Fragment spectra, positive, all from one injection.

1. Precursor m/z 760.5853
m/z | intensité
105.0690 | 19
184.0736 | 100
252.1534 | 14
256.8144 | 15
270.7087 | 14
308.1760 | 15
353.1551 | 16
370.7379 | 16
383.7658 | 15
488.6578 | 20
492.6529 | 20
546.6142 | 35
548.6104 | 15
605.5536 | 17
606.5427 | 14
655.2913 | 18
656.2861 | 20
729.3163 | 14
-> Fragments are those of a phosphatidylcholine. Mass fits PC 34:1, C42H82NO8P, as [M+H]+. Eluted at 7.7 min.
Peak assignments: m/z 105.0690 C8H9+ | m/z 184.0736 C5H15NO4P+ | m/z 548.6104 C38H78N+ | m/z 605.5536 C39H73O4+ | m/z 606.5427 C38H72NO4+

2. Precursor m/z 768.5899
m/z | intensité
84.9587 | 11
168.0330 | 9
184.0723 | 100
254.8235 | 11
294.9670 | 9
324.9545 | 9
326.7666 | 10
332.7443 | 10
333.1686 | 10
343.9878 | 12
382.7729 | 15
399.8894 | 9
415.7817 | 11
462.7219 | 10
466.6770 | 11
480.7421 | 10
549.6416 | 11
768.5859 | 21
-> ether phosphatidylcholine; PC O-36:4; C44H82NO7P; [M+H]+. Eluted at 13.3 min.
Peak assignments: m/z 184.0723 C9H12O4+• | m/z 768.5859 precursor

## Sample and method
Study organism: Porites
MS platform: maXis
Study design: Metabolomics of coral and algal interface samples, with Porites coral listed as the organism. Blanks and pooled QC runs are included.
Method: maXis QTOF
Project: Coral Interface Metabolomics
